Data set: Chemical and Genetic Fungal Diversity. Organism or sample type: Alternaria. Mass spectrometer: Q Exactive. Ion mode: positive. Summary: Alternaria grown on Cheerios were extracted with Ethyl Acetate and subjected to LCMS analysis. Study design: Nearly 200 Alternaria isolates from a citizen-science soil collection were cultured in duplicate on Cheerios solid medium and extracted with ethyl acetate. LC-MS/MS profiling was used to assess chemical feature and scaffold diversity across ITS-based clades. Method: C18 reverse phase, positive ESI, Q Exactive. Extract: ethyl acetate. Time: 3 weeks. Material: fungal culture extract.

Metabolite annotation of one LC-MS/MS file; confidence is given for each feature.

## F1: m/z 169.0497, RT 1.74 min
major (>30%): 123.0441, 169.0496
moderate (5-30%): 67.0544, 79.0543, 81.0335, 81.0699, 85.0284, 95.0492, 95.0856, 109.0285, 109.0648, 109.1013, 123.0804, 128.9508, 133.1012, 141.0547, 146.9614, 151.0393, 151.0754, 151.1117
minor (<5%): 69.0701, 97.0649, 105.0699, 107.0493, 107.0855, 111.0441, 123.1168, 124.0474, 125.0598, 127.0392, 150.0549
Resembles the [M+H]+ spectrum of 2-(hydroxymethyl)benzoic acid (O=C(O)c1ccccc1CO, m/z 153.0546); the precursor differs by +O. Formula C8H8O4, [M+H]+. The formula is firmer than the structure.
Fragment ions: 67.0544: C5H7+ loss of C3H2O4; 69.0701: C5H9+ loss of C3O4; 79.0543: C6H7+ loss of C2H2O4; 81.0335: C5H5O+ loss of C3H4O3; 81.0699: C6H9+ loss of C2O4; 85.0284: C4H5O2+ loss of C4H4O2; 95.0492: C6H7O+ loss of C2H2O3; 97.0649: C6H9O+ loss of C2O3; 107.0493: C7H7O+ loss of CH2O3; 109.0285: C6H5O2+ loss of C2H4O2; 111.0441: C6H7O2+ loss of C2H2O2; 123.0441: C7H7O2+ loss of CH2O2; 125.0598: C7H9O2+ loss of CO2; 127.0392: C6H7O3+ loss of C2H2O; 141.0547: C7H9O3+ loss of CO; 151.0393: C8H7O3+ loss of H2O; 169.0496: C8H9O4+ (precursor)

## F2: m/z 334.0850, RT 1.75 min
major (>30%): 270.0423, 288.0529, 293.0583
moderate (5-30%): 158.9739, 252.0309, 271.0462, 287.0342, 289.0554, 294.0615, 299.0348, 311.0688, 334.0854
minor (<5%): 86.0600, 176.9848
No annotation.

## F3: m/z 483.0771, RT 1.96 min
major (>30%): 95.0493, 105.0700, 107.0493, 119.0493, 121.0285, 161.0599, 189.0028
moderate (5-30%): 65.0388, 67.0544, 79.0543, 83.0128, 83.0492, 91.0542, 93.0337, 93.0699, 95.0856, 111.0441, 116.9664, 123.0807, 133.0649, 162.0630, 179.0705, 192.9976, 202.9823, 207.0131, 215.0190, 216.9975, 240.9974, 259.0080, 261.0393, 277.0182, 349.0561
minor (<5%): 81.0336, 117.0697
The ion is best explained as C20H19O14+.
Fragment ions: 65.0388: C5H5+; 67.0544: C5H7+; 79.0543: C6H7+; 81.0336: C5H5O+; 83.0128: C4H3O2+; 83.0492: C5H7O+; 91.0542: C7H7+; 93.0337: C6H5O+; 93.0699: C7H9+; 95.0493: C6H7O+; 95.0856: C7H11+; 105.0700: C8H9+; 107.0493: C7H7O+; 111.0441: C6H7O2+; 117.0697: C9H9+; 119.0493: C8H7O+; 121.0285: C7H5O2+; 123.0807: C8H11O+; 133.0649: C9H9O+; 161.0599: C10H9O2+; 179.0705: C10H11O3+; 189.0028: C6H5O7+; 192.9976: C5H5O8+; 207.0131: C6H7O8+; 215.0190: C8H7O7+; 216.9975: C7H5O8+; 240.9974: C9H5O8+; 259.0080: C9H7O9+; 261.0393: C13H9O6+; 277.0182: C9H9O10+; 349.0561: C16H13O9+ loss of C4H6O5

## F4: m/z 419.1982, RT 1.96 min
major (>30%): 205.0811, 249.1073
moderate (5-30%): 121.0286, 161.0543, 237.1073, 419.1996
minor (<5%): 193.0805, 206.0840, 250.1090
No annotation.

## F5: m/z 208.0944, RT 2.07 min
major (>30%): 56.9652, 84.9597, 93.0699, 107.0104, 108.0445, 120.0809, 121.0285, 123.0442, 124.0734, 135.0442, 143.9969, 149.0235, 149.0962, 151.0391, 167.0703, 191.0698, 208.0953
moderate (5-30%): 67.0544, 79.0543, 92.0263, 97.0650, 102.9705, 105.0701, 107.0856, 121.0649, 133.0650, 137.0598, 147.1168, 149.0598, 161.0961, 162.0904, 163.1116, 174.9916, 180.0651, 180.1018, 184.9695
The ion is C9H15NNaO3+. Another ion of the same compound would help confirm this.
Fragment ions: 67.0544: C5H7+ loss of C4H8NNaO3; 79.0543: C6H7+ loss of C3H8NNaO3; 92.0263: C6H4O+•; 93.0699: C7H9+ loss of C2H6NNaO3; 97.0650: C6H9O+ loss of C3H6NNaO2; 105.0701: C8H9+ loss of CH6NNaO3; 107.0104: C4H4NaO2+ loss of C5H11NO; 107.0856: C8H11+ loss of CH4NNaO3; 108.0445: C6H6NO+ loss of C3H9NaO2; 120.0809: C8H10N+ loss of CH5NaO3; 121.0285: C7H5O2+ loss of C2H10NNaO; 121.0649: C8H9O+ loss of CH6NNaO2; 123.0442: C7H7O2+ loss of C2H8NNaO; 124.0734: C5H11NNaO+ loss of C4H4O2; 133.0650: C9H9O+ loss of H6NNaO2; 135.0442: C8H7O2+ loss of CH8NNaO; 137.0598: C8H9O2+ loss of CH6NNaO; 149.0598: C9H9O2+ loss of H6NNaO; 167.0703: C9H11O3+ loss of H4NNa; 208.0953: C9H15NNaO3+ (precursor)

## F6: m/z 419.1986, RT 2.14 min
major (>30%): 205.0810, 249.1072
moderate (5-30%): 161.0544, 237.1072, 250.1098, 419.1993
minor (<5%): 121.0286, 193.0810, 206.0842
No annotation.

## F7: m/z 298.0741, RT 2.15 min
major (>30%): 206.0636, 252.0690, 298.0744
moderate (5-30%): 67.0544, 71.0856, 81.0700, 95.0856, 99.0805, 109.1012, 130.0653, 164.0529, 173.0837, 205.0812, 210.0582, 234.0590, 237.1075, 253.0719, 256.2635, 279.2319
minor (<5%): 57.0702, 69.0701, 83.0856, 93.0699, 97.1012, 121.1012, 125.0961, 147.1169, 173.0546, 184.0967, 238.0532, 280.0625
C13H16NO5S+; most likely C13H15NO5S as [M+H]+. No structure assigned.
Fragment ions: 67.0544: C5H7+; 71.0856: C5H11+; 81.0700: C6H9+; 83.0856: C6H11+; 95.0856: C7H11+; 97.1012: C7H13+; 99.0805: C6H11O+ loss of C7H5NO4S; 109.1012: C8H13+ loss of C5H3NO5S; 130.0653: C9H8N+ loss of C4H8O5S; 164.0529: C9H10NS+ loss of C4H6O5; 206.0636: C11H12NOS+ loss of C2H4O4; 210.0582: C10H12NO2S+ loss of C3H4O3; 234.0590: C12H12NO2S+ loss of CH2O2 + H2O; 252.0690: C12H14NO3S+ loss of CH2O2; 298.0744: C13H16NO5S+ (precursor)

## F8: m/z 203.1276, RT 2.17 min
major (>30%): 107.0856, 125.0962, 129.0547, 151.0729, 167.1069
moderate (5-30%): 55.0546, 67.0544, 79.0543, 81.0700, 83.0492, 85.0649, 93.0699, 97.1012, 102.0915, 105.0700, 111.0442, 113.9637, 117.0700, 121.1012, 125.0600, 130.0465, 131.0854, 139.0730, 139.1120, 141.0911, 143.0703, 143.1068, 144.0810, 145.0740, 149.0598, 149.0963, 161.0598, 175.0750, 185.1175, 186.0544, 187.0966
C10H19O4+; most likely C10H18O4 as [M+H]+. No structure assigned.
Fragment ions: 55.0546: C4H7+ loss of C6H12O4; 67.0544: C5H7+ loss of C5H12O4; 79.0543: C6H7+ loss of C4H12O4; 81.0700: C6H9+ loss of C4H10O4; 83.0492: C5H7O+ loss of C5H12O3; 85.0649: C5H9O+ loss of C5H10O3; 93.0699: C7H9+ loss of C3H10O4; 97.1012: C7H13+ loss of C3H6O4; 105.0700: C8H9+ loss of C2H10O4; 107.0856: C8H11+ loss of C2H8O4; 111.0442: C6H7O2+ loss of C4H12O2; 117.0700: C9H9+ loss of CH10O4; 125.0600: C7H9O2+ loss of C3H10O2; 125.0962: C8H13O+ loss of C2H6O3; 129.0547: C6H9O3+ loss of C4H10O; 131.0854: C10H11+ loss of H8O4; 139.1120: C9H15O+ loss of CH2O2 + H2O; 141.0911: C8H13O2+ loss of C2H6O2; 143.0703: C7H11O3+ loss of C3H8O; 143.1068: C8H15O2+ loss of C2H4O2; 149.0963: C10H13O+ loss of 3 H2O; 167.1069: C10H15O2+ loss of 2 H2O; 185.1175: C10H17O3+ loss of H2O; 187.0966: C9H15O4+ loss of CH4

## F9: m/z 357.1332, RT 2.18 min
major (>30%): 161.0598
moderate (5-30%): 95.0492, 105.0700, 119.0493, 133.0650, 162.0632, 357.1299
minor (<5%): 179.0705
The ion is C20H21O6+.
Fragment ions: 95.0492: C6H7O+; 105.0700: C8H9+; 119.0493: C8H7O+; 133.0650: C9H9O+; 161.0598: C10H9O2+ loss of C10H12O4; 179.0705: C10H11O3+ loss of C10H10O3; 357.1299: C20H21O6+ (precursor)

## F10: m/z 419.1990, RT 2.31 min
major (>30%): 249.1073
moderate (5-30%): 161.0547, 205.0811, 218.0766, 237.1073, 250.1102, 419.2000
No annotation.

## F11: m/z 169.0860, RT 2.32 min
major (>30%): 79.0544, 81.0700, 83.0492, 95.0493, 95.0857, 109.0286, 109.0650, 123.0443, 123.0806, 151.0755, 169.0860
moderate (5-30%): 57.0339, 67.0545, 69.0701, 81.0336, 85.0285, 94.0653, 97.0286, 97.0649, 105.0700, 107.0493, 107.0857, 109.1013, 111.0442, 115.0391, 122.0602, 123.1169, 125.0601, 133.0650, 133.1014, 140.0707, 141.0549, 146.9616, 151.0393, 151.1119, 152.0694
The ion is C9H13O3+.
Fragment ions: 57.0339: C3H5O+ loss of C6H8O2; 67.0545: C5H7+ loss of C4H6O3; 69.0701: C5H9+ loss of C4H4O3; 79.0544: C6H7+ loss of C3H6O3; 81.0336: C5H5O+ loss of C4H8O2; 81.0700: C6H9+ loss of C3H4O3; 83.0492: C5H7O+ loss of C4H6O2; 85.0285: C4H5O2+ loss of C5H8O; 95.0493: C6H7O+ loss of C3H6O2; 95.0857: C7H11+ loss of C2H2O3; 97.0286: C5H5O2+ loss of C4H8O; 97.0649: C6H9O+ loss of C3H4O2; 105.0700: C8H9+ loss of CH2O2 + H2O; 107.0493: C7H7O+ loss of C2H6O2; 107.0857: C8H11+ loss of CH2O3; 109.0286: C6H5O2+ loss of C3H8O; 109.0650: C7H9O+ loss of C2H4O2; 111.0442: C6H7O2+ loss of C3H6O; 115.0391: C5H7O3+ loss of C4H6; 123.0443: C7H7O2+ loss of C2H6O; 123.0806: C8H11O+ loss of CH2O2; 125.0601: C7H9O2+ loss of C2H4O; 133.0650: C9H9O+ loss of 2 H2O; 141.0549: C7H9O3+ loss of C2H4; 151.0755: C9H11O2+ loss of H2O; 169.0860: C9H13O3+ (precursor)

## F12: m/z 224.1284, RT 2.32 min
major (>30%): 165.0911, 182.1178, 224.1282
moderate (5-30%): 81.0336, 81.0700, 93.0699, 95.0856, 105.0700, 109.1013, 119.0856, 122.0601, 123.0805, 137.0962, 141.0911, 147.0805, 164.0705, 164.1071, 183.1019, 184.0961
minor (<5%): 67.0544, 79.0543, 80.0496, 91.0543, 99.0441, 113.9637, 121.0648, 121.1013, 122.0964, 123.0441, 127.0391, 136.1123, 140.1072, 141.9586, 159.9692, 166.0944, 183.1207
The ion is C12H18NO3+.
Fragment ions: 67.0544: C5H7+ loss of C7H11NO3; 79.0543: C6H7+ loss of C6H11NO3; 80.0496: C5H6N+ loss of C7H12O3; 81.0336: C5H5O+ loss of C7H13NO2; 81.0700: C6H9+ loss of C6H9NO3; 91.0543: C7H7+ loss of C5H11NO3; 93.0699: C7H9+ loss of C5H9NO3; 95.0856: C7H11+ loss of C5H7NO3; 99.0441: C5H7O2+ loss of C7H11NO; 105.0700: C8H9+ loss of C4H9NO3; 109.1013: C8H13+ loss of C4H5NO3; 119.0856: C9H11+ loss of C3H7NO3; 121.0648: C8H9O+ loss of C4H9NO2; 122.0601: C7H8NO+ loss of C5H10O2; 122.0964: C8H12N+ loss of C4H6O3; 123.0441: C7H7O2+ loss of C5H11NO; 123.0805: C8H11O+ loss of C4H7NO2; 127.0391: C6H7O3+ loss of C6H11N; 136.1123: C9H14N+ loss of C3H4O3; 137.0962: C9H13O+ loss of C3H5NO2; 140.1072: C8H14NO+ loss of C4H4O2; 141.0911: C8H13O2+ loss of C4H5NO; 147.0805: C10H11O+ loss of C2H7NO2; 164.0705: C9H10NO2+ loss of C3H8O; 164.1071: C10H14NO+ loss of C2H4O2; 165.0911: C10H13O2+ loss of C2H5NO; 182.1178: C10H16NO2+ loss of C2H2O; 183.1019: C10H15O3+ loss of C2H3N; 184.0961: C9H14NO3+ loss of C3H4; 224.1282: C12H18NO3+ (precursor)

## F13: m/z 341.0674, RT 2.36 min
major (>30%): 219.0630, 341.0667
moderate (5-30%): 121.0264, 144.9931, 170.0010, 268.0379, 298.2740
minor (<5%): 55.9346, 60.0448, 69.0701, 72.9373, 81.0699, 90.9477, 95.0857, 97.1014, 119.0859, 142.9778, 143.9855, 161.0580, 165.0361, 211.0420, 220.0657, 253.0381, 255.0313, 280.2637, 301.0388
C13H18NaO7S+; most likely C13H18O7S as [M+Na]+. No structure assigned.
Fragment ions: 69.0701: C5H9+; 81.0699: C6H9+; 95.0857: C7H11+; 121.0264: C5H6NaO2+; 142.9778: C3H4NaO3S+ loss of C10H14O4; 144.9931: C3H6NaO3S+ loss of C10H12O4; 165.0361: C9H9OS+ loss of C4H9NaO6; 219.0630: C10H12NaO4+ loss of C3H6O3S; 255.0313: C11H11O5S+ loss of C2H7NaO2; 268.0379: C10H13NaO5S+•; 341.0667: C13H18NaO7S+ (precursor)

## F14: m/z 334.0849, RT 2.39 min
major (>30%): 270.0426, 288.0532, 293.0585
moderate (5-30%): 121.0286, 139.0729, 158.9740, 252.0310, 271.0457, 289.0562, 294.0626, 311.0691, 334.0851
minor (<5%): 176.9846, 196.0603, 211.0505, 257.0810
Unknown.

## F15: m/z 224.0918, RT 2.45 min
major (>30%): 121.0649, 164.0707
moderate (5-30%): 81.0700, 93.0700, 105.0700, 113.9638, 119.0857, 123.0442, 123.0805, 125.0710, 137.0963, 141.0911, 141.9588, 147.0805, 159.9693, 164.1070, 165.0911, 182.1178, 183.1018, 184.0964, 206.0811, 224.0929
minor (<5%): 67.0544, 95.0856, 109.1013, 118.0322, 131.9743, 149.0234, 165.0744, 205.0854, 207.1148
The ion is C11H14NO4+.
Fragment ions: 81.0700: C6H9+ loss of C5H5NO4; 93.0700: C7H9+ loss of C4H5NO4; 105.0700: C8H9+ loss of C3H5NO4; 119.0857: C9H11+ loss of C2H3NO4; 121.0649: C8H9O+ loss of C3H5NO3; 123.0442: C7H7O2+ loss of C4H7NO2; 123.0805: C8H11O+ loss of C3H3NO3; 137.0963: C9H13O+ loss of C2HNO3; 141.0911: C8H13O2+ loss of C3HNO2; 147.0805: C10H11O+ loss of CH3NO3; 164.0707: C9H10NO2+ loss of C2H4O2; 165.0911: C10H13O2+ loss of CHNO2; 206.0811: C11H12NO3+ loss of H2O; 224.0929: C11H14NO4+ (precursor)

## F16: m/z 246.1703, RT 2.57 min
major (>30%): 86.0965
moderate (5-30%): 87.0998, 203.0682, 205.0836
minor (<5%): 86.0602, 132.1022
The ion is C12H24NO4+.
Fragment ions: 86.0965: C5H12N+ loss of C7H12O4; 132.1022: C6H14NO2+ loss of C6H10O2

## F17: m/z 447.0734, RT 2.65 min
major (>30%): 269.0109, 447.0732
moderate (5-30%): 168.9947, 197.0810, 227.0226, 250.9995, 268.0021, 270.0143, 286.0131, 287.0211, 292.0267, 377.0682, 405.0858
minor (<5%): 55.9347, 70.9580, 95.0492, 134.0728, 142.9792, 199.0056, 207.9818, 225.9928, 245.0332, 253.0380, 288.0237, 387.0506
No annotation.

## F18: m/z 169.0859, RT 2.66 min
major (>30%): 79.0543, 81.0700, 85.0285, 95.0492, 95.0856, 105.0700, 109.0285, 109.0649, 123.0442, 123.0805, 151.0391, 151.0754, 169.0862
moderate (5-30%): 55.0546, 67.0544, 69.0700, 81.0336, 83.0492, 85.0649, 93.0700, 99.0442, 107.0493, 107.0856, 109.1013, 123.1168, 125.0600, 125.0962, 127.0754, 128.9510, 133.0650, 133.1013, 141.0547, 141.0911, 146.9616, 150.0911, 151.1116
The ion is C9H13O3+.
Fragment ions: 55.0546: C4H7+ loss of C5H6O3; 67.0544: C5H7+ loss of C4H6O3; 69.0700: C5H9+ loss of C4H4O3; 79.0543: C6H7+ loss of C3H6O3; 81.0336: C5H5O+ loss of C4H8O2; 81.0700: C6H9+ loss of C3H4O3; 83.0492: C5H7O+ loss of C4H6O2; 85.0285: C4H5O2+ loss of C5H8O; 85.0649: C5H9O+ loss of C4H4O2; 93.0700: C7H9+ loss of C2H4O3; 95.0492: C6H7O+ loss of C3H6O2; 95.0856: C7H11+ loss of C2H2O3; 99.0442: C5H7O2+ loss of C4H6O; 105.0700: C8H9+ loss of CH2O2 + H2O; 107.0493: C7H7O+ loss of C2H6O2; 107.0856: C8H11+ loss of CH2O3; 109.0285: C6H5O2+ loss of C3H8O; 109.0649: C7H9O+ loss of C2H4O2; 123.0442: C7H7O2+ loss of C2H6O; 123.0805: C8H11O+ loss of CH2O2; 125.0600: C7H9O2+ loss of C2H4O; 125.0962: C8H13O+ loss of CO2; 127.0754: C7H11O2+ loss of C2H2O; 133.0650: C9H9O+ loss of 2 H2O; 141.0547: C7H9O3+ loss of C2H4; 141.0911: C8H13O2+ loss of CO; 151.0754: C9H11O2+ loss of H2O; 169.0862: C9H13O3+ (precursor)
